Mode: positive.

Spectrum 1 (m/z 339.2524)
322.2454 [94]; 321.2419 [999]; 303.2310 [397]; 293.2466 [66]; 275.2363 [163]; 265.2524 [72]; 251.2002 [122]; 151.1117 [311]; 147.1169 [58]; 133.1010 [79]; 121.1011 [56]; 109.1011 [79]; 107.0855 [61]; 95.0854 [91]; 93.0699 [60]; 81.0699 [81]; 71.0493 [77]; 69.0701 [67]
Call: Level 3: related to FA 18:2;O, with +C2H2O (+42.0106 Da). (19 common, 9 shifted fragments) Ion C20H35O4+, neutral C20H34O4. Treat the relationship as a lead only. RT = 4.0 min.
Peak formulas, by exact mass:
  321.2419 = C20H33O3+ (H2O lost)
  303.2310 = C20H31O2+ (2 H2O lost)
  293.2466 = C19H33O2+ (CH2O2 lost)
  275.2363 = C19H31O+ (CH2O2 + H2O lost)
  151.1117 = C10H15O+
  147.1169 = C11H15+
  133.1010 = C10H13+
  121.1011 = C9H13+
  109.1011 = C8H13+
  107.0855 = C8H11+
  95.0854 = C7H11+
  93.0699 = C7H9+
  81.0699 = C6H9+

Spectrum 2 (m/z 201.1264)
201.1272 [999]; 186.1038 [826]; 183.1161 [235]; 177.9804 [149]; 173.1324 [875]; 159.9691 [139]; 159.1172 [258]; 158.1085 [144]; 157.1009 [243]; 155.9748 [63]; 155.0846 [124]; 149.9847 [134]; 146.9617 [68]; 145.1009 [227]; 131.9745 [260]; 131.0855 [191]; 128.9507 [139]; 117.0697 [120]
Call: Ion formula C14H17O+; adduct and structure open. RT = 4.0 min.
Peak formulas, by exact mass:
  201.1272 = C14H17O+ precursor
  186.1038 = C13H14O+•
  183.1161 = C14H15+ (H2O lost)
  173.1324 = C13H17+ (CO lost)
  159.1172 = C12H15+ (C2H2O lost)
  158.1085 = C12H14+•
  157.1009 = C12H13+ (C2H4O lost)
  155.0846 = C12H11+ (C2H6O lost)
  145.1009 = C11H13+ (C3H4O lost)
  131.0855 = C10H11+ (C4H6O lost)
  117.0697 = C9H9+ (C5H8O lost)

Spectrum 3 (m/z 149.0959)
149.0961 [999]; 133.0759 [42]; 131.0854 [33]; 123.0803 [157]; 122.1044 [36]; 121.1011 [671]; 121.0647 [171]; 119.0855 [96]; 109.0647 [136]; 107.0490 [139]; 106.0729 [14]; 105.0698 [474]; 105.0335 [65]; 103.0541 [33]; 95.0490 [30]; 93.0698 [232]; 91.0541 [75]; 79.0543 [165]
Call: Ion formula C10H13O+; adduct and structure open. RT = 4.0 min.
Peak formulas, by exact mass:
  149.0961 = C10H13O+ precursor
  131.0854 = C10H11+ (H2O lost)
  123.0803 = C8H11O+ (C2H2 lost)
  121.1011 = C9H13+ (CO lost)
  121.0647 = C8H9O+ (C2H4 lost)
  119.0855 = C9H11+ (CH2O lost)
  109.0647 = C7H9O+ (C3H4 lost)
  107.0490 = C7H7O+ (C3H6 lost)
  105.0698 = C8H9+ (C2H4O lost)
  105.0335 = C7H5O+ (C3H8 lost)
  103.0541 = C8H7+ (C2H6O lost)
  95.0490 = C6H7O+ (C4H6 lost)
  93.0698 = C7H9+ (C3H4O lost)
  91.0541 = C7H7+ (C3H6O lost)
  79.0543 = C6H7+ (C4H6O lost)

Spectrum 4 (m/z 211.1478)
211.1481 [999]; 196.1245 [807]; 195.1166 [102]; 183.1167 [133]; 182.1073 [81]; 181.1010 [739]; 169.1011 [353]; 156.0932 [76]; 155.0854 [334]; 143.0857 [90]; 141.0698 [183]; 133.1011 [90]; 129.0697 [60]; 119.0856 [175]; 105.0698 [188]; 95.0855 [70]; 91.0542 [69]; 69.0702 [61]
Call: Ion formula C16H19+; adduct and structure open. RT = 4.0 min.
Peak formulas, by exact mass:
  211.1481 = C16H19+ precursor
  196.1245 = C15H16+•
  195.1166 = C15H15+ (CH4 lost)
  183.1167 = C14H15+ (C2H4 lost)
  181.1010 = C14H13+ (C2H6 lost)
  169.1011 = C13H13+ (C3H6 lost)
  155.0854 = C12H11+ (C4H8 lost)
  143.0857 = C11H11+ (C5H8 lost)
  141.0698 = C11H9+ (C5H10 lost)
  133.1011 = C10H13+ (C6H6 lost)
  129.0697 = C10H9+ (C6H10 lost)
  119.0856 = C9H11+ (C7H8 lost)
  105.0698 = C8H9+
  95.0855 = C7H11+
  91.0542 = C7H7+
  69.0702 = C5H9+

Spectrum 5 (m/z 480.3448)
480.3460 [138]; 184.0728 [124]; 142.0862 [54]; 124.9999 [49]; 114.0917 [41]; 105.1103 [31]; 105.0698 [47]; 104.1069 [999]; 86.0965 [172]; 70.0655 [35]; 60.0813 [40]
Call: Ion formula C24H51NO6P+; adduct and structure open. RT = 4.1 min.
Peak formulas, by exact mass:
  480.3460 = C24H51NO6P+ precursor
  184.0728 = C5H15NO4P+
  142.0862 = C7H12NO2+
  124.9999 = C2H6O4P+
  114.0917 = C6H12NO+
  105.0698 = C8H9+
  104.1069 = C5H14NO+
  86.0965 = C5H12N+

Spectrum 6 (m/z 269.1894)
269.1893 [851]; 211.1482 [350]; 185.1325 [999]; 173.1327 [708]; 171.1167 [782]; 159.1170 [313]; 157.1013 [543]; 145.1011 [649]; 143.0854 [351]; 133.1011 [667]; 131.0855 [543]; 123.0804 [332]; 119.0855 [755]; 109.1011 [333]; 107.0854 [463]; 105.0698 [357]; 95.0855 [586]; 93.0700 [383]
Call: Ion formula C19H25O+; adduct and structure open. RT = 4.1 min.
Peak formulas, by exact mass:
  269.1893 = C19H25O+ precursor
  211.1482 = C16H19+ (C3H6O lost)
  185.1325 = C14H17+ (C5H8O lost)
  173.1327 = C13H17+ (C6H8O lost)
  171.1167 = C13H15+ (C6H10O lost)
  159.1170 = C12H15+
  157.1013 = C12H13+
  145.1011 = C11H13+
  143.0854 = C11H11+
  133.1011 = C10H13+
  131.0855 = C10H11+
  123.0804 = C8H11O+
  119.0855 = C9H11+
  109.1011 = C8H13+
  107.0854 = C8H11+
  105.0698 = C8H9+
  95.0855 = C7H11+
  93.0700 = C7H9+

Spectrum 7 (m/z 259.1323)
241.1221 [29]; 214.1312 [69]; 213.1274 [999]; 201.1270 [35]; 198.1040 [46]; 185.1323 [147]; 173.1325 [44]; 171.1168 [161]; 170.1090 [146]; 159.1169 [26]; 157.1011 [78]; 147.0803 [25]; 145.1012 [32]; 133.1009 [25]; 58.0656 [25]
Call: Ion C16H19O3+, likely [M+H]+ of C16H18O3; structure open. RT = 4.2 min.
Peak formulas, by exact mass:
  213.1274 = C15H17O+ (CH2O2 lost)
  185.1323 = C14H17+ (C2H2O3 lost)
  173.1325 = C13H17+ (C3H2O3 lost)
  171.1168 = C13H15+ (C3H4O3 lost)
  170.1090 = C13H14+•
  157.1011 = C12H13+

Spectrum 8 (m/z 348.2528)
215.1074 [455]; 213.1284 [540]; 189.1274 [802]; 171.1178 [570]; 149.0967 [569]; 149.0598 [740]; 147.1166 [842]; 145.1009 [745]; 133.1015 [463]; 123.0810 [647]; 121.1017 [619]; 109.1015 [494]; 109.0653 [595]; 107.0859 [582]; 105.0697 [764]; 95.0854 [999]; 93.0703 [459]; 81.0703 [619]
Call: Ion C21H34NO3+, likely [M+NH4]+ of C21H30O3; structure open. RT = 4.2 min.
Possible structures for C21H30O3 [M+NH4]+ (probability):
  Bezisterim, C#CC1(O)CCC2C3C(O)C=C4CC(O)CCC4(C)C3CCC21C: 16%
  16-O-Methylcafestol, COC1(CO)CC23CCC4c5ccoc5CCC4(C)C2CCC1C3: 4%
  other: 80%
Peak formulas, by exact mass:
  189.1274 = C13H17O+
  149.0967 = C10H13O+
  149.0598 = C9H9O2+
  147.1166 = C11H15+
  145.1009 = C11H13+
  133.1015 = C10H13+
  123.0810 = C8H11O+
  121.1017 = C9H13+
  109.1015 = C8H13+
  109.0653 = C7H9O+
  107.0859 = C8H11+
  105.0697 = C8H9+
  95.0854 = C7H11+
  93.0703 = C7H9+
  81.0703 = C6H9+

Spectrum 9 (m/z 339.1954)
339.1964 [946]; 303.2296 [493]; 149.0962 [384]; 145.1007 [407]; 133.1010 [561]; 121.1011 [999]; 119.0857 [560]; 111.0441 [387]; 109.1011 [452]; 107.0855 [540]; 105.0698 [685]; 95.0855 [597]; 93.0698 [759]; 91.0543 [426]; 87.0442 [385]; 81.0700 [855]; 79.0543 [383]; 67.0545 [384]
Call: Best ion formula, uncertain: C22H27O3+. RT = 4.2 min.
Peak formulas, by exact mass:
  339.1964 = C22H27O3+ precursor
  149.0962 = C10H13O+
  145.1007 = C11H13+
  133.1010 = C10H13+
  121.1011 = C9H13+
  119.0857 = C9H11+
  111.0441 = C6H7O2+
  109.1011 = C8H13+
  107.0855 = C8H11+
  105.0698 = C8H9+
  95.0855 = C7H11+
  93.0698 = C7H9+
  91.0543 = C7H7+
  87.0442 = C4H7O2+
  81.0700 = C6H9+
  79.0543 = C6H7+
  67.0545 = C5H7+

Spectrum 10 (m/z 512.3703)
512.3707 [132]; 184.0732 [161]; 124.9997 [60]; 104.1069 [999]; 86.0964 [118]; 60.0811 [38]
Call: Ion formula C25H55NO7P+; adduct and structure open. RT = 4.2 min.
Peak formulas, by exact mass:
  512.3707 = C25H55NO7P+ precursor
  184.0732 = C5H15NO4P+
  124.9997 = C2H6O4P+
  104.1069 = C5H14NO+
  86.0964 = C5H12N+

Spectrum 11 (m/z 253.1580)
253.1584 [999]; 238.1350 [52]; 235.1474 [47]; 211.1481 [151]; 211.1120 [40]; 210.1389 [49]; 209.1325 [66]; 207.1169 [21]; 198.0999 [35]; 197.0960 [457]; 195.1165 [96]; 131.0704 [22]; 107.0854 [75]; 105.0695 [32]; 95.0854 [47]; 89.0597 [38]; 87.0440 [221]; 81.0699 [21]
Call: Ion formula C18H21O+; adduct and structure open. RT = 4.2 min.
Peak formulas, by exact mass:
  253.1584 = C18H21O+ precursor
  238.1350 = C17H18O+•
  235.1474 = C18H19+ (H2O lost)
  211.1481 = C16H19+ (C2H2O lost)
  211.1120 = C15H15O+ (C3H6 lost)
  210.1389 = C16H18+•
  209.1325 = C16H17+ (C2H4O lost)
  207.1169 = C16H15+ (C2H6O lost)
  197.0960 = C14H13O+ (C4H8 lost)
  195.1165 = C15H15+ (C3H6O lost)
  107.0854 = C8H11+
  105.0695 = C8H9+
  95.0854 = C7H11+
  81.0699 = C6H9+

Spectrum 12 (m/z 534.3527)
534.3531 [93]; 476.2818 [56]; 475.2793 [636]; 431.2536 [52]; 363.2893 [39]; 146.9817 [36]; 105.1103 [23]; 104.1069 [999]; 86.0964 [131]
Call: Ion C25H54NNaO7P+, likely [M+Na]+ of C25H54NO7P; structure open. Class: Glycerophospholipids. RT = 4.2 min.
Possible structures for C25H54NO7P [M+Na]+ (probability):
  1-O-(2-methoxyhexadecyl)-glycerol-3-phosphocholine, CCCCCCCCCCCCCCC(COCC(O)COP(=O)([O-])OCC[N+](C)(C)C)OC: 30%
  CCCCCCCCCCCCCCCC(C)(O)OCC(O)COP(=O)([O-])OCC[N+](C)(C)C: 6%
  CCCCCCCCCCCCCCC(O)COCC(COP(=O)([O-])OCC[N+](C)(C)C)OC: 6%
  other: 58%
Peak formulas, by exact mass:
  534.3531 = C25H54NNaO7P+ precursor
  475.2793 = C22H45NaO7P+ (C3H9N lost)
  431.2536 = C20H41NaO6P+
  104.1069 = C5H14NO+
  86.0964 = C5H12N+

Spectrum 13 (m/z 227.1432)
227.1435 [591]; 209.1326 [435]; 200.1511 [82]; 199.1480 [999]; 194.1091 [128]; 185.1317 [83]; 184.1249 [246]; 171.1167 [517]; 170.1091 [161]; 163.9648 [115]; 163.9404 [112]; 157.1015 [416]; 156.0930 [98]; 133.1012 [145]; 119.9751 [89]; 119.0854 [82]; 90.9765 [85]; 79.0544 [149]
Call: Ion formula C16H19O+; adduct and structure open. RT = 4.3 min.
Peak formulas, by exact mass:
  227.1435 = C16H19O+ precursor
  209.1326 = C16H17+ (H2O lost)
  199.1480 = C15H19+ (CO lost)
  194.1091 = C15H14+•
  185.1317 = C14H17+ (C2H2O lost)
  184.1249 = C14H16+•
  171.1167 = C13H15+ (C3H4O lost)
  170.1091 = C13H14+•
  157.1015 = C12H13+ (C4H6O lost)
  133.1012 = C10H13+ (C6H6O lost)
  119.0854 = C9H11+
  79.0544 = C6H7+

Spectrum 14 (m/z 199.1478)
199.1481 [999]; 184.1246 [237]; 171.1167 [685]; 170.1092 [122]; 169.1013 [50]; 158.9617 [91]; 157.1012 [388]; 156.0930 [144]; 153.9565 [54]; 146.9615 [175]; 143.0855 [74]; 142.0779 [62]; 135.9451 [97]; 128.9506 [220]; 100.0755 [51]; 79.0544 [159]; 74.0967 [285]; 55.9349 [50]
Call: Ion formula C15H19+; adduct and structure open. RT = 4.3 min.
Peak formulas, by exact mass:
  199.1481 = C15H19+ precursor
  184.1246 = C14H16+•
  171.1167 = C13H15+ (C2H4 lost)
  170.1092 = C13H14+•
  169.1013 = C13H13+ (C2H6 lost)
  157.1012 = C12H13+ (C3H6 lost)
  156.0930 = C12H12+•
  143.0855 = C11H11+ (C4H8 lost)
  79.0544 = C6H7+

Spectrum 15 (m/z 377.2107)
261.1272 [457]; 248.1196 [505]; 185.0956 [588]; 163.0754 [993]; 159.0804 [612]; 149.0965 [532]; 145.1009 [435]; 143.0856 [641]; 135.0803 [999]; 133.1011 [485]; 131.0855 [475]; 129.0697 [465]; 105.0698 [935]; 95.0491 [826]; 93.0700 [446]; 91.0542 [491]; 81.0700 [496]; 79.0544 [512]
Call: Best ion formula, uncertain: C25H29O3+. RT = 4.3 min.
Peak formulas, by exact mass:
  261.1272 = C19H17O+
  248.1196 = C18H16O+•
  185.0956 = C13H13O+
  163.0754 = C10H11O2+
  159.0804 = C11H11O+
  149.0965 = C10H13O+
  145.1009 = C11H13+
  143.0856 = C11H11+
  135.0803 = C9H11O+
  133.1011 = C10H13+
  131.0855 = C10H11+
  129.0697 = C10H9+
  105.0698 = C8H9+
  95.0491 = C6H7O+
  93.0700 = C7H9+
  91.0542 = C7H7+
  81.0700 = C6H9+
  79.0544 = C6H7+

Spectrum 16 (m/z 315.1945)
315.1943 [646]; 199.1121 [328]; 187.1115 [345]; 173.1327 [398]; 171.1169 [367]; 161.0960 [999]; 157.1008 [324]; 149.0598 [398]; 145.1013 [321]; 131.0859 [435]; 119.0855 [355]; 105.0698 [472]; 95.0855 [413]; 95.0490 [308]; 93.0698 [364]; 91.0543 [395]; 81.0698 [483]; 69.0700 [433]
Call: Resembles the [M+H-H2O]+ spectrum of FA 20:5;O (m/z 301.2162); the precursor differs by +O -H2. (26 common, 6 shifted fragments) Ion formula C20H27O3+. The link is tentative. RT = 4.3 min.
Peak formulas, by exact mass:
  315.1943 = C20H27O3+ precursor
  199.1121 = C14H15O+
  187.1115 = C13H15O+
  173.1327 = C13H17+
  171.1169 = C13H15+
  161.0960 = C11H13O+
  157.1008 = C12H13+
  145.1013 = C11H13+
  131.0859 = C10H11+
  119.0855 = C9H11+
  105.0698 = C8H9+
  95.0855 = C7H11+
  95.0490 = C6H7O+
  93.0698 = C7H9+
  91.0543 = C7H7+
  81.0698 = C6H9+
  69.0700 = C5H9+

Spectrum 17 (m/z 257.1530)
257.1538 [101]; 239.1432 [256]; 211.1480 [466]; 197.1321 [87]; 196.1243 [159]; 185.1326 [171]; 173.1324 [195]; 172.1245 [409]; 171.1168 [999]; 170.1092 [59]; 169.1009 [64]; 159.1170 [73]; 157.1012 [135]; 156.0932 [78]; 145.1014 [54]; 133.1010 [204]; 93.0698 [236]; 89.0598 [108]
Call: Ion formula C17H21O2+; adduct and structure open. RT = 4.4 min.
Peak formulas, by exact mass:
  257.1538 = C17H21O2+ precursor
  239.1432 = C17H19O+ (H2O lost)
  211.1480 = C16H19+ (CH2O2 lost)
  197.1321 = C15H17+ (C2H4O2 lost)
  196.1243 = C15H16+•
  185.1326 = C14H17+ (C3H4O2 lost)
  173.1324 = C13H17+ (C4H4O2 lost)
  172.1245 = C13H16+•
  171.1168 = C13H15+ (C4H6O2 lost)
  169.1009 = C13H13+ (C4H8O2 lost)
  159.1170 = C12H15+ (C5H6O2 lost)
  157.1012 = C12H13+
  145.1014 = C11H13+
  133.1010 = C10H13+
  93.0698 = C7H9+

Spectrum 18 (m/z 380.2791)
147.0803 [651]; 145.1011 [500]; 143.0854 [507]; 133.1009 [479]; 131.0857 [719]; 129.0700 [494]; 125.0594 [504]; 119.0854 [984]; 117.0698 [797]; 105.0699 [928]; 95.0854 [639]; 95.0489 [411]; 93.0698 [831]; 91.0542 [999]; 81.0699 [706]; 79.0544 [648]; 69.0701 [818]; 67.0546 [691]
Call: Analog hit: 7-hydroxy-1,4a-dimethyl-9-oxo-7-propan-2-yl-2,3,4,4b,5,6,10,10a-octahydrophenanthrene-1-carboxylic acid | CC(C)C1(O)C=C2C(=O)CC3C(C)(C(=O)O)CCCC3(C)C2CC1 | [M+NH4]+ | delta +28.0313 | +C2H4. 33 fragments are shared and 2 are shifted. Likely C22H34O4, observed as [M+NH4]+. The formula is firmer than the structure. RT = 4.4 min.
Peak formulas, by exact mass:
  147.0803 = C10H11O+
  145.1011 = C11H13+
  143.0854 = C11H11+
  133.1009 = C10H13+
  131.0857 = C10H11+
  129.0700 = C10H9+
  119.0854 = C9H11+
  117.0698 = C9H9+
  105.0699 = C8H9+
  95.0854 = C7H11+
  95.0489 = C6H7O+
  93.0698 = C7H9+
  91.0542 = C7H7+
  81.0699 = C6H9+
  79.0544 = C6H7+
  69.0701 = C5H9+
  67.0546 = C5H7+

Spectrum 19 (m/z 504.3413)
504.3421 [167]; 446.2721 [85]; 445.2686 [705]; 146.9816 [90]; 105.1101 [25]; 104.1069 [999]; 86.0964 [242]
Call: Ion formula C24H52NNaO6P+; adduct and structure open. RT = 4.4 min.
Peak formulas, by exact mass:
  504.3421 = C24H52NNaO6P+ precursor
  445.2686 = C21H43NaO6P+ (C3H9N lost)
  146.9816 = C2H5NaO4P+
  104.1069 = C5H14NO+
  86.0964 = C5H12N+

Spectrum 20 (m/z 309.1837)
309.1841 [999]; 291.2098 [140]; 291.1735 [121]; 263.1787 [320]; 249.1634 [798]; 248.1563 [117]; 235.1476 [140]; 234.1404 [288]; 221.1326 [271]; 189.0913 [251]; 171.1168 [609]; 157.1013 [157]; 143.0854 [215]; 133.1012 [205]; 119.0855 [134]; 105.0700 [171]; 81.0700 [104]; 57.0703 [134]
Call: Ion formula C21H25O2+; adduct and structure open. RT = 4.5 min.
Possible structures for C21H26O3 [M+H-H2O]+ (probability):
  CC(C=Cc1c(C)cc(CO)c(C)c1C)=CC=CC(C)=CC(=O)O: 22%
  CC(C=Cc1cc(C)c(CO)c(C)c1C)=CC=CC(C)=CC(=O)O: 5%
  other: 73%
Peak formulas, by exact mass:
  309.1841 = C21H25O2+ precursor
  291.1735 = C21H23O+ (H2O lost)
  263.1787 = C20H23+ (CH2O2 lost)
  249.1634 = C19H21+ (C2H4O2 lost)
  248.1563 = C19H20+•
  235.1476 = C18H19+ (C3H6O2 lost)
  234.1404 = C18H18+•
  221.1326 = C17H17+ (C4H8O2 lost)
  189.0913 = C12H13O2+
  171.1168 = C13H15+
  157.1013 = C12H13+
  143.0854 = C11H11+
  133.1012 = C10H13+
  119.0855 = C9H11+
  105.0700 = C8H9+
  81.0700 = C6H9+
  57.0703 = C4H9+

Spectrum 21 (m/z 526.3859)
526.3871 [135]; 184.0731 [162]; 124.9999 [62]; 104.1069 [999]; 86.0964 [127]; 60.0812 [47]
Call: Ion formula C26H57NO7P+; adduct and structure open. Class: Glycerophospholipids. RT = 4.5 min.
Peak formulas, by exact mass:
  526.3871 = C26H57NO7P+ precursor
  184.0731 = C5H15NO4P+
  124.9999 = C2H6O4P+
  104.1069 = C5H14NO+
  86.0964 = C5H12N+
  60.0812 = C3H10N+

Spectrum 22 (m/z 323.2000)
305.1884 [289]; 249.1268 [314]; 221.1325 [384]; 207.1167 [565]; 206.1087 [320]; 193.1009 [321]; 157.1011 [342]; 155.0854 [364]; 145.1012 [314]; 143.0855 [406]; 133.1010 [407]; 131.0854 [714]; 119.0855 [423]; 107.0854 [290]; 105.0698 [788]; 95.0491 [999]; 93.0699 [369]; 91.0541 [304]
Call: Ion formula C22H27O2+; adduct and structure open. RT = 4.6 min.
Peak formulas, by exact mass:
  305.1884 = C22H25O+ (H2O lost)
  249.1268 = C18H17O+ (C4H10O lost)
  221.1325 = C17H17+
  207.1167 = C16H15+
  206.1087 = C16H14+•
  193.1009 = C15H13+
  157.1011 = C12H13+
  155.0854 = C12H11+
  145.1012 = C11H13+
  143.0855 = C11H11+
  133.1010 = C10H13+
  131.0854 = C10H11+
  119.0855 = C9H11+
  107.0854 = C8H11+
  105.0698 = C8H9+
  95.0491 = C6H7O+
  93.0699 = C7H9+
  91.0541 = C7H7+

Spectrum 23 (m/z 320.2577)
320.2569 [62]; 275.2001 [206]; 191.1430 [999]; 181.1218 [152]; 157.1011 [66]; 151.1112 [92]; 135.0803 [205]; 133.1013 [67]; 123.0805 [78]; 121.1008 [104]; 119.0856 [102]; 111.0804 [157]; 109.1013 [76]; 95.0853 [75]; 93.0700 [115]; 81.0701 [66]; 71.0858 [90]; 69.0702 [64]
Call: Ion formula C20H34NO2+; adduct and structure open. RT = 4.6 min.
Peak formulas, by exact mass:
  320.2569 = C20H34NO2+ precursor
  275.2001 = C18H27O2+ (C2H7N lost)
  191.1430 = C13H19O+
  181.1218 = C11H17O2+
  157.1011 = C12H13+
  151.1112 = C10H15O+
  135.0803 = C9H11O+
  133.1013 = C10H13+
  123.0805 = C8H11O+
  121.1008 = C9H13+
  119.0856 = C9H11+
  111.0804 = C7H11O+
  109.1013 = C8H13+
  95.0853 = C7H11+
  93.0700 = C7H9+
  81.0701 = C6H9+
  71.0858 = C5H11+
  69.0702 = C5H9+

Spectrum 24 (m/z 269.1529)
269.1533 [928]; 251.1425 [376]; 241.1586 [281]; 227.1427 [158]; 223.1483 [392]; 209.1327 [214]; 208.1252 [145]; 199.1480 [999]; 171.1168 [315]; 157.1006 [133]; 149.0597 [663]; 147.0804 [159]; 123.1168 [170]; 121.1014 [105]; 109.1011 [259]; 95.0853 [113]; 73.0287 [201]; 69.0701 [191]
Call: Ion formula C18H21O2+; adduct and structure open. RT = 4.6 min.
Peak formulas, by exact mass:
  269.1533 = C18H21O2+ precursor
  251.1425 = C18H19O+ (H2O lost)
  241.1586 = C17H21O+ (CO lost)
  227.1427 = C16H19O+ (C2H2O lost)
  223.1483 = C17H19+ (CH2O2 lost)
  209.1327 = C16H17+ (C2H4O2 lost)
  208.1252 = C16H16+•
  199.1480 = C15H19+ (C3H2O2 lost)
  171.1168 = C13H15+ (C5H6O2 lost)
  157.1006 = C12H13+
  149.0597 = C9H9O2+
  147.0804 = C10H11O+
  123.1168 = C9H15+
  121.1014 = C9H13+
  109.1011 = C8H13+
  95.0853 = C7H11+
  73.0287 = C3H5O2+
  69.0701 = C5H9+

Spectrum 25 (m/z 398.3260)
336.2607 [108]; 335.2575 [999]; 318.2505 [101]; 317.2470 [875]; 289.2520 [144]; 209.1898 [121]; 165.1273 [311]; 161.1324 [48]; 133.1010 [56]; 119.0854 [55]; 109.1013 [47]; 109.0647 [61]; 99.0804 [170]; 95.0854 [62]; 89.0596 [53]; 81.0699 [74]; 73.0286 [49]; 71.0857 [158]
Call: Ion C23H44NO4+, likely [M+NH4]+ of C23H40O4; structure open. RT = 4.7 min.
Peak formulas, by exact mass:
  335.2575 = C21H35O3+ (C2H9NO lost)
  317.2470 = C21H33O2+ (C2H11NO2 lost)
  289.2520 = C20H33O+
  209.1898 = C14H25O+
  165.1273 = C11H17O+
  161.1324 = C12H17+
  133.1010 = C10H13+
  119.0854 = C9H11+
  109.1013 = C8H13+
  109.0647 = C7H9O+
  99.0804 = C6H11O+
  95.0854 = C7H11+
  81.0699 = C6H9+
  73.0286 = C3H5O2+
  71.0857 = C5H11+

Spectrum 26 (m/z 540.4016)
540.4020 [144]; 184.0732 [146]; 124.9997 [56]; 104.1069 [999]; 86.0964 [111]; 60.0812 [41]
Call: Ion formula C27H59NO7P+; adduct and structure open. Class: Glycerophospholipids. RT = 4.7 min.
Peak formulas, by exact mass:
  540.4020 = C27H59NO7P+ precursor
  184.0732 = C5H15NO4P+
  124.9997 = C2H6O4P+
  104.1069 = C5H14NO+
  86.0964 = C5H12N+
  60.0812 = C3H10N+

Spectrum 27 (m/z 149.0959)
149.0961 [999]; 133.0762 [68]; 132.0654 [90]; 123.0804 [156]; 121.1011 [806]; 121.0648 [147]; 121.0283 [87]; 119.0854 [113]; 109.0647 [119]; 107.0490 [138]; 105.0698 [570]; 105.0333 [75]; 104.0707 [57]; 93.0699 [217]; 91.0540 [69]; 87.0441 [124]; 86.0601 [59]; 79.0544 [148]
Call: Ion formula C10H13O+; adduct and structure open. RT = 4.7 min.
Peak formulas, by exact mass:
  149.0961 = C10H13O+ precursor
  123.0804 = C8H11O+ (C2H2 lost)
  121.1011 = C9H13+ (CO lost)
  121.0648 = C8H9O+ (C2H4 lost)
  119.0854 = C9H11+ (CH2O lost)
  109.0647 = C7H9O+ (C3H4 lost)
  107.0490 = C7H7O+ (C3H6 lost)
  105.0698 = C8H9+ (C2H4O lost)
  105.0333 = C7H5O+ (C3H8 lost)
  93.0699 = C7H9+ (C3H4O lost)
  91.0540 = C7H7+ (C3H6O lost)
  79.0544 = C6H7+ (C4H6O lost)

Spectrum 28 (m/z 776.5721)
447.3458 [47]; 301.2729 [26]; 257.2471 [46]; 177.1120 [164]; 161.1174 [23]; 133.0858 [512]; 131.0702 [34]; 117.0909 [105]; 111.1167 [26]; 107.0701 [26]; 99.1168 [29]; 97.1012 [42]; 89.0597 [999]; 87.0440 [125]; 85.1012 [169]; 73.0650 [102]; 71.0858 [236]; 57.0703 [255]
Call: Ion C38H82NO14+, likely [M+NH4]+ of C38H78O14; structure open. RT = 4.8 min.
Possible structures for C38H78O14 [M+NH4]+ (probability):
  CCCCCCCCCCCCOCCOCCOCCOCCOCCOCCOCCOCCOCCOCCOCCOCCOCCO: 47%
  other: 53%
Peak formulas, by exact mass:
  257.2471 = C16H33O2+
  177.1120 = C8H17O4+
  133.0858 = C6H13O3+
  117.0909 = C6H13O2+
  97.1012 = C7H13+
  89.0597 = C4H9O2+
  87.0440 = C4H7O2+
  85.1012 = C6H13+
  73.0650 = C4H9O+
  71.0858 = C5H11+
  57.0703 = C4H9+

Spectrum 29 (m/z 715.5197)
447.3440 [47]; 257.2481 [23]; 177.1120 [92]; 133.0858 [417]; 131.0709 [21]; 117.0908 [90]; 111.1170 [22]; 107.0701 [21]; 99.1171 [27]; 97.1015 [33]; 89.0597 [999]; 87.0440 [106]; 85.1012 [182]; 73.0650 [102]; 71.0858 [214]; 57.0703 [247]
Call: Ion C36H75O13+, likely [M+H]+ of C36H74O13; structure open. RT = 4.8 min.
Possible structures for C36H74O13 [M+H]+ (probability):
  CCCCCCCCCCCCOCCOCCOCCOCCOCCOCCOCCOCCOCCOCCOCCOCCO: 49%
  other: 51%
Peak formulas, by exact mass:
  177.1120 = C8H17O4+
  133.0858 = C6H13O3+
  117.0908 = C6H13O2+
  89.0597 = C4H9O2+
  87.0440 = C4H7O2+
  85.1012 = C6H13+
  73.0650 = C4H9O+
  71.0858 = C5H11+
  57.0703 = C4H9+

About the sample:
Source given for the study: environmental samples
Acquired on: Q Exactive
Preparation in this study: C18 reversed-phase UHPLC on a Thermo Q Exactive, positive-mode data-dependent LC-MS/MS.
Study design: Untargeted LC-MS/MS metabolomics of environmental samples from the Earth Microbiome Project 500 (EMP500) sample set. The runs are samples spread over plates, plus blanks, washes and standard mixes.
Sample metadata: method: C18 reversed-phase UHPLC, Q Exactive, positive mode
Title: EMP 500 Metabolomics
Tags: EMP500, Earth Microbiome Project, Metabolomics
